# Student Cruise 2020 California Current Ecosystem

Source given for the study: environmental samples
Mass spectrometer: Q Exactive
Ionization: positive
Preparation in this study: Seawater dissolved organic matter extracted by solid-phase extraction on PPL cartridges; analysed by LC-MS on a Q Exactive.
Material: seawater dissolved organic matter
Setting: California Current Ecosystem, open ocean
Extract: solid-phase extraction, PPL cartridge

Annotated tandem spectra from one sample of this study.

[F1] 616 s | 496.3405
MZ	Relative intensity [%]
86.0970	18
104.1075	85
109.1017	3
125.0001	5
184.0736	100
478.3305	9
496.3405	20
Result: lysophosphatidylcholine; LPC 16:0; C24H50NO7P; [M+H]+.
Peaks: 86.0970: C5H12N+; 104.1075: C5H14NO+; 125.0001: C2H6O4P+; 184.0736: C5H15NO4P+; 478.3305: C24H49NO6P+ loss of H2O; 496.3405: C24H51NO7P+ precursor

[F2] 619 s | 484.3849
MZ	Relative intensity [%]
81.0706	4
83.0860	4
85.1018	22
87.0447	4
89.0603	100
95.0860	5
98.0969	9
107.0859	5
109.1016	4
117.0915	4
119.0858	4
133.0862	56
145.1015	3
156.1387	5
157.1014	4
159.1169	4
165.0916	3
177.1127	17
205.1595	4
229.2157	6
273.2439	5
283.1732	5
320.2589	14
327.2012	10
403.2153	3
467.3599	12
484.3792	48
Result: Ion C24H54NO8+, likely [M+NH4]+ of C24H50O8; structure open. Likely class: Organooxygen compounds.
Peaks: 85.1018: C6H13+; 87.0447: C4H7O2+; 89.0603: C4H9O2+; 95.0860: C7H11+; 107.0859: C8H11+; 109.1016: C8H13+; 133.0862: C6H13O3+; 156.1387: C9H18NO+; 177.1127: C8H17O4+; 467.3599: C24H51O8+ loss of NH3
Ranked candidates for C24H50O8 [M+NH4]+: CCCCCCCCCCOCCOCCOCCOCCOCCOCCOCCO: 50%; something else: 50%

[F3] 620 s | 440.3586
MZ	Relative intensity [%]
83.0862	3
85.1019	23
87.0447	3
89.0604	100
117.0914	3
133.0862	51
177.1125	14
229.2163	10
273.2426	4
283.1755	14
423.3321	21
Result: Ion C22H50NO7+, likely [M+NH4]+ of C22H46O7; structure open. Likely class: Organooxygen compounds.
Peaks: 85.1019: C6H13+; 89.0604: C4H9O2+; 133.0862: C6H13O3+; 177.1125: C8H17O4+; 229.2163: C14H29O2+; 283.1755: C12H27O7+ loss of C10H23N; 423.3321: C22H47O7+ loss of NH3
Ranked candidates for C22H46O7 [M+NH4]+: CCCCCCCCCCOCCOCCOCCOCCOCCOCCO: 45%; CC(C)CCCCCCCOCCOCCOCCOCCOCCOCCO: 6%; something else: 49%

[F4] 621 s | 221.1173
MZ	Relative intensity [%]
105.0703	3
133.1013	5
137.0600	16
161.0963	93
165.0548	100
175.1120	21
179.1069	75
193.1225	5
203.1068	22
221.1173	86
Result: The ion is C13H17O3+.
Peaks: 133.1013: C10H13+ loss of C3H4O3; 137.0600: C8H9O2+ loss of C5H8O; 161.0963: C11H13O+ loss of C2H4O2; 165.0548: C9H9O3+ loss of C4H8; 175.1120: C12H15O+ loss of CH2O2; 179.1069: C11H15O2+ loss of C2H2O; 193.1225: C12H17O2+ loss of CO; 203.1068: C13H15O2+ loss of H2O; 221.1173: C13H17O3+ precursor

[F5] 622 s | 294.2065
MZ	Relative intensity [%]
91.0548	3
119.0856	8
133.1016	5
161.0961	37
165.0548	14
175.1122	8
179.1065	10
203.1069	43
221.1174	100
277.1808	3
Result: The ion is C17H28NO3+.
Peaks: 119.0856: C9H11+ loss of C8H17NO3; 133.1016: C10H13+ loss of C7H15NO3; 161.0961: C11H13O+ loss of C6H15NO2; 165.0548: C9H9O3+ loss of C8H19N; 175.1122: C12H15O+ loss of C5H13NO2; 179.1065: C11H15O2+ loss of C6H13NO; 221.1174: C13H17O3+ loss of C4H11N

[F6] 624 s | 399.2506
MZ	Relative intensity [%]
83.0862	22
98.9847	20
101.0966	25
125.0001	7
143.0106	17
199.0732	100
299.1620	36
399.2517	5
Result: Neutral formula C18H39O7P ([M+H]+); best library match Tri(butoxyethyl)phosphate, SMILES CCCCOCCOP(=O)(OCCOCCCC)OCCOCCCC.
Peaks: 83.0862: C6H11+; 98.9847: H4O4P+; 101.0966: C6H13O+ from *CCOCCCC; 125.0001: C2H6O4P+; 143.0106: C2H8O5P+; 199.0732: C6H16O5P+; 299.1620: C12H28O6P+ from *OP(=O)(OCCOCCCC)OCCOCCCC; 399.2517: C18H40O7P+ precursor

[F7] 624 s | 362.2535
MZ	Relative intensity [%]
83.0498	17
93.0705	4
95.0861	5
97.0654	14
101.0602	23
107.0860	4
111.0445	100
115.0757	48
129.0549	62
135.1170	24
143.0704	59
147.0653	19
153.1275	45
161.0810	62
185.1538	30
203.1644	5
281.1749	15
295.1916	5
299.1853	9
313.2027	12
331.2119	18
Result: Ion C18H36NO6+, likely [M+NH4]+ of C18H32O6; structure open. Likely class: Fatty Acyls.
Peaks: 83.0498: C5H7O+; 95.0861: C7H11+; 97.0654: C6H9O+; 101.0602: C5H9O2+; 107.0860: C8H11+; 111.0445: C6H7O2+; 115.0757: C6H11O2+; 129.0549: C6H9O3+; 135.1170: C10H15+; 143.0704: C7H11O3+; 147.0653: C6H11O4+; 153.1275: C10H17O+; 161.0810: C7H13O4+; 185.1538: C11H21O2+ loss of C7H15NO4; 203.1644: C11H23O3+ loss of C7H13NO3; 295.1916: C17H27O4+ loss of CH9NO2; 313.2027: C17H29O5+ loss of CH7NO; 331.2119: C17H31O6+ loss of CH5N

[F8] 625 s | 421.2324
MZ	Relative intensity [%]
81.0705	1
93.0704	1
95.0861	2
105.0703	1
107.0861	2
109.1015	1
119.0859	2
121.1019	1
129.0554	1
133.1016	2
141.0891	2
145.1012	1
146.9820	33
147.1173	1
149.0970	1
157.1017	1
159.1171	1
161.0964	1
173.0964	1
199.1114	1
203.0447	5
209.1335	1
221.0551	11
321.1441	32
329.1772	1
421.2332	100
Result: Ion C18H39NaO7P+, likely [M+Na]+ of C18H39O7P; structure open. Likely class: Organic phosphoric acids and derivatives.
Peaks: 95.0861: C7H11+; 107.0861: C8H11+; 109.1015: C8H13+; 119.0859: C9H11+; 133.1016: C10H13+; 141.0891: C6H14NaO2+; 145.1012: C11H13+; 146.9820: C2H5NaO4P+; 161.0964: C11H13O+; 173.0964: C12H13O+; 203.0447: C6H13NaO4P+; 221.0551: C6H15NaO5P+; 321.1441: C12H27NaO6P+ loss of C6H12O; 421.2332: C18H39NaO7P+ precursor
Ranked candidates for C18H39O7P [M+Na]+: Tri(butoxyethyl)phosphate, CCCCOCCOP(=O)(OCCOCCCC)OCCOCCCC: 17%; something else: 83%

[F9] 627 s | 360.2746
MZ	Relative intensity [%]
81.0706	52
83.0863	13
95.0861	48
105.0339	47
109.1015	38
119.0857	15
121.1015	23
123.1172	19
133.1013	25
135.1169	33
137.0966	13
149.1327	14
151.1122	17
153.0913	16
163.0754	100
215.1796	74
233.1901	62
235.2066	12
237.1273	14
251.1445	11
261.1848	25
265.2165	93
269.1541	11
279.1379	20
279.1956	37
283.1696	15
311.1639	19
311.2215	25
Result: Ion C19H38NO5+, likely [M+NH4]+ of C19H34O5; structure open.
Peaks: 81.0706: C6H9+; 83.0863: C6H11+; 95.0861: C7H11+; 105.0339: C7H5O+; 109.1015: C8H13+; 119.0857: C9H11+; 121.1015: C9H13+; 123.1172: C9H15+; 133.1013: C10H13+; 135.1169: C10H15+; 137.0966: C9H13O+; 149.1327: C11H17+; 151.1122: C10H15O+; 153.0913: C9H13O2+; 163.0754: C10H11O2+ loss of C9H27NO3; 215.1796: C16H23+ loss of C3H15NO5; 233.1901: C16H25O+ loss of C3H13NO4; 235.2066: C16H27O+ loss of C3H11NO4; 265.2165: C17H29O2+ loss of C2H9NO3; 279.1956: C17H27O3+ loss of C2H11NO2

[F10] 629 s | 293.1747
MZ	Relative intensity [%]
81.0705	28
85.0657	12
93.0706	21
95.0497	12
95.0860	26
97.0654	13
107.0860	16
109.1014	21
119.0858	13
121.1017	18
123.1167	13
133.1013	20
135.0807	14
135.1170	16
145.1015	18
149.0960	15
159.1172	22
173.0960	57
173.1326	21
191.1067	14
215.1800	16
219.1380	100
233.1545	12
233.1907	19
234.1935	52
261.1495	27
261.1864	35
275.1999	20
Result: The ion is C17H25O4+.
Peaks: 81.0705: C6H9+; 85.0657: C5H9O+; 93.0706: C7H9+; 95.0497: C6H7O+ loss of C11H18O3; 95.0860: C7H11+ loss of C10H14O4; 97.0654: C6H9O+ loss of C11H16O3; 107.0860: C8H11+ loss of C9H14O4; 109.1014: C8H13+ loss of C9H12O4; 119.0858: C9H11+ loss of C8H14O4; 121.1017: C9H13+ loss of C8H12O4; 123.1167: C9H15+ loss of C8H10O4; 133.1013: C10H13+ loss of C7H12O4; 135.0807: C9H11O+ loss of C8H14O3; 135.1170: C10H15+ loss of C7H10O4; 145.1015: C11H13+ loss of C6H12O4; 149.0960: C10H13O+ loss of C7H12O3; 159.1172: C12H15+ loss of C5H10O4; 173.0960: C12H13O+ loss of C5H12O3; 173.1326: C13H17+ loss of C4H8O4; 191.1067: C12H15O2+ loss of C5H10O2; 215.1800: C16H23+ loss of CH2O4; 219.1380: C14H19O2+ loss of C3H6O2; 233.1545: C15H21O2+ loss of C2H4O2; 261.1495: C16H21O3+ loss of CH4O

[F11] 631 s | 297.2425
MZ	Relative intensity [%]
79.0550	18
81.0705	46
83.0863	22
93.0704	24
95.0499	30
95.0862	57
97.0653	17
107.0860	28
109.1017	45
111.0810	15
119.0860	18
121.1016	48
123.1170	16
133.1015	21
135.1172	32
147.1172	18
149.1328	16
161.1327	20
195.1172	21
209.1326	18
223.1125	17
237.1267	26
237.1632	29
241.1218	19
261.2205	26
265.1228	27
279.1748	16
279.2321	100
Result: The ion is C18H33O3+.
Peaks: 79.0550: C6H7+; 81.0705: C6H9+; 83.0863: C6H11+; 93.0704: C7H9+; 95.0499: C6H7O+; 95.0862: C7H11+; 97.0653: C6H9O+; 107.0860: C8H11+ loss of C10H22O3; 109.1017: C8H13+ loss of C10H20O3; 111.0810: C7H11O+ loss of C11H22O2; 119.0860: C9H11+ loss of C9H22O3; 121.1016: C9H13+ loss of C9H20O3; 123.1170: C9H15+ loss of C9H18O3; 133.1015: C10H13+ loss of C8H20O3; 135.1172: C10H15+ loss of C8H18O3; 147.1172: C11H15+ loss of C7H18O3; 149.1328: C11H17+ loss of C7H16O3; 161.1327: C12H17+ loss of C6H16O3; 279.2321: C18H31O2+ loss of H2O

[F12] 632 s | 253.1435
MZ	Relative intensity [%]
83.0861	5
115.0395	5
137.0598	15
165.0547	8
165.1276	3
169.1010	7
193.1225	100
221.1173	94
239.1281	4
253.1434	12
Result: Ion C14H21O4+, likely [M+H]+ of C14H20O4; structure open.
Peaks: 83.0861: C6H11+ loss of C8H10O4; 115.0395: C5H7O3+ loss of C9H14O; 137.0598: C8H9O2+ loss of C6H12O2; 165.0547: C9H9O3+ loss of C5H12O; 169.1010: C13H13+ loss of CH8O4; 193.1225: C12H17O2+ loss of C2H4O2; 221.1173: C13H17O3+ loss of CH4O; 253.1434: C14H21O4+ precursor
Ranked candidates for C14H20O4 [M+H]+: COC(=O)CCC(=O)C1=C(C)C(=O)CCC1(C)C (in silico): 9%; COC(=O)C1(C)CC2C(=O)CC1(C)C(=O)C2(C)C: 7%; something else: 84%

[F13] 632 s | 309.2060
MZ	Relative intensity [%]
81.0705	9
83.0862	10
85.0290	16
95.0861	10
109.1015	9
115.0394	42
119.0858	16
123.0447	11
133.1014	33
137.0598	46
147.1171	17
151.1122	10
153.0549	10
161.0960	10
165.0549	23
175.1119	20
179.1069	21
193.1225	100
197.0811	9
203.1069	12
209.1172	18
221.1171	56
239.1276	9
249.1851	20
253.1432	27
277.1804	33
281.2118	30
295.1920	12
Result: The ion is C18H29O4+.
Peaks: 81.0705: C6H9+; 83.0862: C6H11+; 85.0290: C4H5O2+; 95.0861: C7H11+; 109.1015: C8H13+; 115.0394: C5H7O3+ loss of C13H22O; 119.0858: C9H11+ loss of C9H18O4; 123.0447: C7H7O2+ loss of C11H22O2; 133.1014: C10H13+ loss of C8H16O4; 137.0598: C8H9O2+ loss of C10H20O2; 147.1171: C11H15+ loss of C7H14O4; 151.1122: C10H15O+ loss of C8H14O3; 153.0549: C8H9O3+ loss of C10H20O; 161.0960: C11H13O+ loss of C7H16O3; 165.0549: C9H9O3+ loss of C9H20O; 175.1119: C12H15O+ loss of C6H14O3; 179.1069: C11H15O2+ loss of C7H14O2; 193.1225: C12H17O2+ loss of C6H12O2; 197.0811: C10H13O4+ loss of C8H16; 209.1172: C12H17O3+ loss of C6H12O; 249.1851: C16H25O2+ loss of C2H4O2; 277.1804: C17H25O3+ loss of CH4O; 281.2118: C17H29O3+ loss of CO; 295.1920: C17H27O4+ loss of CH2

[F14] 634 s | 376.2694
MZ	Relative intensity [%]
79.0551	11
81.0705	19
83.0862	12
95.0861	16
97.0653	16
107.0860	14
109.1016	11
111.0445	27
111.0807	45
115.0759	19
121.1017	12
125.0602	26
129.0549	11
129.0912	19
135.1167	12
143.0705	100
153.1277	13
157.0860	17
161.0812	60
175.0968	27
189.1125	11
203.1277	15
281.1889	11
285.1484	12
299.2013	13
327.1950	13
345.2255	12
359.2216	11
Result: Ion C19H38NO6+, likely [M+NH4]+ of C19H34O6; structure open. Likely class: Fatty Acyls.
Peaks: 79.0551: C6H7+; 81.0705: C6H9+; 83.0862: C6H11+; 95.0861: C7H11+; 97.0653: C6H9O+; 107.0860: C8H11+; 109.1016: C8H13+; 111.0445: C6H7O2+; 111.0807: C7H11O+; 115.0759: C6H11O2+; 121.1017: C9H13+; 125.0602: C7H9O2+; 129.0549: C6H9O3+; 129.0912: C7H13O2+; 135.1167: C10H15+; 143.0705: C7H11O3+; 153.1277: C10H17O+; 157.0860: C8H13O3+; 161.0812: C7H13O4+; 175.0968: C8H15O4+; 189.1125: C9H17O4+ loss of C10H21NO2; 203.1277: C10H19O4+ loss of C9H19NO2

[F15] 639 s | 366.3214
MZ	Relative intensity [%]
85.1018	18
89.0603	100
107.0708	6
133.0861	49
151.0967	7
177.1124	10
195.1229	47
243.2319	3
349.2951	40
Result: Ion C19H44NO5+, likely [M+NH4]+ of C19H40O5; structure open. Likely class: Organooxygen compounds.
Peaks: 85.1018: C6H13+; 107.0708: C4H11O3+; 151.0967: C6H15O4+; 195.1229: C8H19O5+ loss of C11H25N
Ranked candidates for C19H40O5 [M+NH4]+: 2-[2-[2-(2-undecoxyethoxy)ethoxy]ethoxy]ethanol, CCCCCCCCCCCOCCOCCOCCOCCO: 49%; something else: 51%

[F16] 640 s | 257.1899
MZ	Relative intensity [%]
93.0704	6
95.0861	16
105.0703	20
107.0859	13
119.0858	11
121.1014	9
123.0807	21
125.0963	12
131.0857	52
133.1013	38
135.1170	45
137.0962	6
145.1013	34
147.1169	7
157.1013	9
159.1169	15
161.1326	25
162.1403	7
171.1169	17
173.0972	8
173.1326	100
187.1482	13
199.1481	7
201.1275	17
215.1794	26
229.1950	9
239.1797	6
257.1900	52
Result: The ion is C18H25O+.
Peaks: 93.0704: C7H9+ loss of C11H16O; 95.0861: C7H11+ loss of C11H14O; 105.0703: C8H9+ loss of C10H16O; 107.0859: C8H11+ loss of C10H14O; 119.0858: C9H11+ loss of C9H14O; 121.1014: C9H13+ loss of C9H12O; 123.0807: C8H11O+ loss of C10H14; 125.0963: C8H13O+ loss of C10H12; 131.0857: C10H11+ loss of C8H14O; 133.1013: C10H13+ loss of C8H12O; 135.1170: C10H15+ loss of C8H10O; 137.0962: C9H13O+ loss of C9H12; 145.1013: C11H13+ loss of C7H12O; 147.1169: C11H15+ loss of C7H10O; 157.1013: C12H13+ loss of C6H12O; 159.1169: C12H15+ loss of C6H10O; 161.1326: C12H17+ loss of C6H8O; 171.1169: C13H15+ loss of C5H10O; 173.0972: C12H13O+ loss of C6H12; 173.1326: C13H17+ loss of C5H8O; 187.1482: C14H19+ loss of C4H6O; 199.1481: C15H19+ loss of C3H6O; 201.1275: C14H17O+ loss of C4H8; 215.1794: C16H23+ loss of C2H2O; 229.1950: C17H25+ loss of CO; 239.1797: C18H23+ loss of H2O; 257.1900: C18H25O+ precursor

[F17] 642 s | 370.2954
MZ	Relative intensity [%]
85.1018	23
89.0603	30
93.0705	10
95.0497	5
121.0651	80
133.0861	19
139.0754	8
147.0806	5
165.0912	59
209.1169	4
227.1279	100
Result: Ion C21H40NO4+, likely [M+NH4]+ of C21H36O4; structure open. Likely class: Phenol ethers.
Peaks: 85.1018: C6H13+; 93.0705: C7H9+; 95.0497: C6H7O+; 121.0651: C8H9O+; 139.0754: C8H11O2+; 147.0806: C10H11O+; 165.0912: C10H13O2+; 227.1279: C12H19O4+ loss of C9H21N
Ranked candidates for C21H36O4 [M+NH4]+: CCCCCCC(C)(C)c1ccc(OCCOCCOCCO)cc1: 29%; something else: 71%

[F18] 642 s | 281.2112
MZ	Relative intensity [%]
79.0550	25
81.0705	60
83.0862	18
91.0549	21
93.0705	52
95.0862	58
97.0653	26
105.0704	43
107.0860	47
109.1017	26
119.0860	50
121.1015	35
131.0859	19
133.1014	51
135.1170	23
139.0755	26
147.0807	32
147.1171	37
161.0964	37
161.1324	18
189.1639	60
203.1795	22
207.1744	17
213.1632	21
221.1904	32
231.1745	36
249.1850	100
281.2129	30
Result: The ion is C17H29O3+.
Peaks: 79.0550: C6H7+; 81.0705: C6H9+; 83.0862: C6H11+ loss of C11H18O3; 91.0549: C7H7+ loss of C10H22O3; 93.0705: C7H9+ loss of C10H20O3; 95.0862: C7H11+ loss of C10H18O3; 97.0653: C6H9O+ loss of C11H20O2; 105.0704: C8H9+ loss of C9H20O3; 107.0860: C8H11+ loss of C9H18O3; 109.1017: C8H13+ loss of C9H16O3; 119.0860: C9H11+ loss of C8H18O3; 121.1015: C9H13+ loss of C8H16O3; 131.0859: C10H11+ loss of C7H18O3; 133.1014: C10H13+ loss of C7H16O3; 135.1170: C10H15+ loss of C7H14O3; 139.0755: C8H11O2+ loss of C9H18O; 147.0807: C10H11O+ loss of C7H18O2; 147.1171: C11H15+ loss of C6H14O3; 161.1324: C12H17+ loss of C5H12O3; 189.1639: C14H21+ loss of C3H8O3; 203.1795: C15H23+ loss of C2H6O3; 207.1744: C14H23O+ loss of C3H6O2; 221.1904: C15H25O+ loss of C2H4O2; 231.1745: C16H23O+ loss of CH6O2; 249.1850: C16H25O2+ loss of CH4O; 281.2129: C17H29O3+ precursor

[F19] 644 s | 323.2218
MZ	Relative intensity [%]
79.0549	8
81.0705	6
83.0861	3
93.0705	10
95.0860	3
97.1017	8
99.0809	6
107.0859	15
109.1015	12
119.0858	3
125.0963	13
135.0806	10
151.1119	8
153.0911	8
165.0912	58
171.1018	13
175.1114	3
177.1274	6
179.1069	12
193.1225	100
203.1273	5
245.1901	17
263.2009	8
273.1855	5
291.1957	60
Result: Ion C19H31O4+, likely [M+H]+ of C19H30O4; structure open.
Peaks: 79.0549: C6H7+; 81.0705: C6H9+; 93.0705: C7H9+; 97.1017: C7H13+; 99.0809: C6H11O+; 107.0859: C8H11+; 109.1015: C8H13+; 125.0963: C8H13O+ loss of C11H18O3; 135.0806: C9H11O+ loss of C10H20O3; 151.1119: C10H15O+ loss of C9H16O3; 153.0911: C9H13O2+ loss of C10H18O2; 165.0912: C10H13O2+ loss of C9H18O2; 171.1018: C9H15O3+ loss of C10H16O; 177.1274: C12H17O+ loss of C7H14O3; 179.1069: C11H15O2+ loss of C8H16O2; 193.1225: C12H17O2+ loss of C7H14O2; 245.1901: C17H25O+ loss of C2H6O3; 263.2009: C17H27O2+ loss of C2H4O2; 273.1855: C18H25O2+ loss of CH6O2; 291.1957: C18H27O3+ loss of CH4O

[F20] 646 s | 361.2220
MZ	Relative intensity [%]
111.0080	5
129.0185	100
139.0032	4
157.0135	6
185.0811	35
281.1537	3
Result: Level 2: Tributyl citrate | C18H32O7 | [M+H]+ | CCCCOC(=O)CC(O)(CC(=O)OCCCC)C(=O)OCCCC.
Peaks: 111.0080: C5H3O3+; 129.0185: C5H5O4+; 157.0135: C6H5O5+; 185.0811: C9H13O4+ loss of C9H20O3

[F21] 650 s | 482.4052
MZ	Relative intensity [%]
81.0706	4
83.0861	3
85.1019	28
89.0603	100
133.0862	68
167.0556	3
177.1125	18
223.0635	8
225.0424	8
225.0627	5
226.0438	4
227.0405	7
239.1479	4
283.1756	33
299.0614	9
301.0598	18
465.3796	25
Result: Ion C25H56NO7+, likely [M+NH4]+ of C25H52O7; structure open.
Peaks: 85.1019: C6H13+; 283.1756: C12H27O7+ loss of C13H29N; 465.3796: C25H53O7+ loss of NH3
Ranked candidates for C25H52O7 [M+NH4]+: CCCCCCCCCCCCCOCCOCCOCCOCCOCCOCCO: 30%; CC(C)CCCCCCCCCCOCCOCCOCCOCCOCCOCCO: 9%; something else: 61%

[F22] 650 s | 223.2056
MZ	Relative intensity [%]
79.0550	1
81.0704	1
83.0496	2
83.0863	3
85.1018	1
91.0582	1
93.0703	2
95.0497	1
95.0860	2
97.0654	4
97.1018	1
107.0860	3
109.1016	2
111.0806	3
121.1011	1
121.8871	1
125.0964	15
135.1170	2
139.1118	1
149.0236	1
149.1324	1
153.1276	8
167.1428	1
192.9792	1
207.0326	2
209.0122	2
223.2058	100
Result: Ion C15H27O+, likely [M+H]+ of C15H26O; structure open.
Peaks: 79.0550: C6H7+ loss of C9H20O; 81.0704: C6H9+ loss of C9H18O; 83.0496: C5H7O+ loss of C10H20; 83.0863: C6H11+ loss of C9H16O; 85.1018: C6H13+ loss of C9H14O; 93.0703: C7H9+ loss of C8H18O; 95.0860: C7H11+ loss of C8H16O; 97.0654: C6H9O+ loss of C9H18; 97.1018: C7H13+ loss of C8H14O; 107.0860: C8H11+ loss of C7H16O; 109.1016: C8H13+ loss of C7H14O; 111.0806: C7H11O+ loss of C8H16; 121.1011: C9H13+ loss of C6H14O; 125.0964: C8H13O+ loss of C7H14; 135.1170: C10H15+ loss of C5H12O; 139.1118: C9H15O+ loss of C6H12; 149.1324: C11H17+ loss of C4H10O; 153.1276: C10H17O+ loss of C5H10; 167.1428: C11H19O+ loss of C4H8; 223.2058: C15H27O+ precursor
Ranked candidates for C15H26O [M+H]+: 3-heptyl-5,5-dimethylcyclohex-2-en-1-one, CCCCCCCC1=CC(=O)CC(C)(C)C1: 43%; something else: 57%
